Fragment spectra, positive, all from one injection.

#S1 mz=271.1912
95.0858	14	C7H11+
109.1014	11	C8H13+
119.0857	17	C9H11+
137.0960	12	C9H13O+
175.1480	39	C13H19+ loss of C2H8O4
185.1323	9	C14H17+ loss of CH10O4
193.1585	25	C13H21O+ loss of C2H6O3
203.1431	14	C14H19O+ loss of CH8O3
221.1537	29	C14H21O2+ loss of CH6O2
257.1747	100	C14H25O4+ loss of CH2
Assignment: Ion formula C15H27O4+; adduct and structure open. (p = 1.00). RT = 9.0 min

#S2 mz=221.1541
93.0701	37	C7H9+
119.0857	39	C9H11+
123.0805	20
133.1011	20	C10H13+ loss of C4H8O2
161.1323	20	C12H17+ loss of C2H4O2
175.1481	40	C13H19+ loss of CH2O2
185.1324	18	C14H17+ loss of 2 H2O
193.1587	21	C13H21O+ loss of CO
203.1431	39	C14H19O+ loss of H2O
221.1534	100	precursor
Assignment: Ion formula C14H21O2+; adduct and structure open. (p = 1.00). RT = 9.0 min

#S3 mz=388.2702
115.0392	27	C5H7O3+
121.1013	21	C9H13+
243.1746	22	C17H23O+
261.1851	64	C17H25O2+
289.1798	100	C18H25O3+ loss of C2H13NO3
293.2115	33	C18H29O3+ loss of C2H9NO3
303.1956	33	C19H27O3+ loss of CH11NO3
307.1900	50	C18H27O4+ loss of C2H11NO2
321.2064	85	C19H29O4+ loss of CH9NO2
339.2170	26	C19H31O5+ loss of CH7NO
Assignment: C20H38NO6+; most likely C20H34O6 as [M+NH4]+. No structure assigned. (p = 0.99). RT = 9.0 min

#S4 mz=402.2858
95.0858	25	C7H11+
109.1015	19	C8H13+
111.0808	19	C7H11O+
121.1014	25	C9H13+
123.0807	19
275.2008	26	C18H27O2+
283.2635	100	C18H35O2+
289.2162	47	C19H29O2+
335.2227	20	C20H31O4+ loss of CH9NO2
353.2331	19	C20H33O5+ loss of CH7NO
Assignment: C21H40NO6+; most likely C21H36O6 as [M+NH4]+. No structure assigned. (p = 0.97). RT = 9.0 min

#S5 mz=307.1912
81.0700	8	C6H9+
95.0494	8	C6H7O+
95.0858	8	C7H11+
121.1012	9	C9H13+
233.1538	29	C15H21O2+ loss of C3H6O2
247.1695	14	C16H23O2+ loss of C2H4O2
265.1804	7	C16H25O3+ loss of C2H2O
275.1642	100	C17H23O3+ loss of CH4O
289.1802	9	C18H25O3+ loss of H2O
307.1900	35	precursor
Assignment: Ion formula C18H27O4+; adduct and structure open. May be an in-source fragment. (p = 1.00). RT = 9.0 min

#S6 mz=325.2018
57.0701	64	C4H9+
149.0962	43	C10H13O+
191.1064	23	C12H15O2+
201.1636	23	C15H21+
229.1588	48	C16H21O+ loss of C2H8O4
233.1536	19	C15H21O2+ loss of C3H8O3
247.1693	37	C16H23O2+ loss of C2H6O3
275.1643	100	C17H23O3+ loss of CH6O2
279.1958	83	C17H27O3+ loss of CH2O2
293.1752	25	C17H25O4+ loss of CH4O
Assignment: Ion formula C18H29O5+; adduct and structure open. (p = 1.00). RT = 9.0 min

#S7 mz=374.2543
123.0805	12
233.1538	15
247.1694	10	C16H23O2+
265.1799	34	C16H25O3+
275.1642	100	C17H23O3+ loss of C2H13NO3
293.1750	19	C17H25O4+ loss of C2H11NO2
307.1908	63	C18H27O4+ loss of CH9NO2
325.2018	10	C18H29O5+ loss of CH7NO
339.2182	8	C19H31O5+ loss of H2O + NH3
343.2119	9	C18H31O6+ loss of CH5N
Assignment: C19H36NO6+; most likely C19H32O6 as [M+NH4]+. No structure assigned. (p = 0.98). RT = 9.0 min

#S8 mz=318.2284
95.0858	4
111.0443	12	C6H7O2+
163.1480	5	C12H19+
173.1324	4
181.1585	26	C12H21O+
209.1536	11	C13H21O2+
219.1380	4	C14H19O2+ loss of C2H13NO3
237.1485	28	C14H21O3+ loss of C2H11NO2
255.1590	100	C14H23O4+ loss of C2H9NO
269.1747	24	C15H25O4+ loss of CH7NO
Assignment: Ion formula C16H32NO5+; adduct and structure open. (p = 0.99). RT = 9.0 min

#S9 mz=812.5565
57.0701	16	C4H9+
71.0856	16	C5H11+
83.0856	8	C6H11+
85.1013	11	C6H13+
95.0857	14	C7H11+
109.1014	9	C8H13+
239.2370	12	C16H31O+
313.2737	100	C19H37O3+
539.2878	11	C25H47O10S+
551.5024	36	C35H67O4+
Assignment: Lipid: SQDG 16:0_16:0 (C41H78O12S, [M+NH4]+). RT = 9.1 min

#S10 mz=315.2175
67.0543	17	C5H7+
81.0700	41	C6H9+
95.0858	61	C7H11+
107.0858	22	C8H11+
109.1014	32	C8H13+
121.1013	37	C9H13+
187.1480	100	C14H19+
205.1587	80	C14H21O+
237.1851	59	C15H25O2+ loss of C2H6O3
297.3347	17
Assignment: C17H31O5+; most likely C17H30O5 as [M+H]+. No structure assigned. (p = 0.98). RT = 9.1 min

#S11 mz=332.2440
81.0700	18	C6H9+
91.0544	44	C7H7+
95.0857	29	C7H11+
121.1013	21	C9H13+
187.1479	72	C14H19+
189.1635	18	C14H21+
205.1586	67	C14H21O+
237.1850	100	C15H25O2+ loss of C2H9NO3
240.2685	22
283.1904	21	C16H27O4+ loss of CH7NO
Assignment: Ion formula C17H34NO5+; adduct and structure open. (p = 1.00). RT = 9.1 min

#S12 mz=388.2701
95.0858	11	C7H11+
109.1015	11	C8H13+
121.1013	13	C9H13+
261.1851	27	C17H25O2+
279.1954	30	C17H27O3+
289.1797	56	C18H25O3+ loss of C2H13NO3
293.2122	11	C18H29O3+ loss of C2H9NO3
307.1906	100	C18H27O4+ loss of C2H11NO2
321.2064	34	C19H29O4+ loss of CH9NO2
339.2171	17	C19H31O5+ loss of CH7NO
Assignment: C20H38NO6+; most likely C20H34O6 as [M+NH4]+. No structure assigned. (p = 0.99). RT = 9.1 min

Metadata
Listed for the study as a whole: environmental samples, Synechococcus
MS platform: Q Exactive
Study design: An interlaboratory ring trial of non-targeted LC-MS/MS for dissolved organic matter. Seawater DOM extract was mixed with different proportions of Synechococcus algal extract and compared with an algae-only sample and a process blank with standards.
Method: positive mode, Q Exactive, MS2 DDA
Material: marine DOM extract only
Title: DOM LCMS Interlab Ring Trial - Lab 2
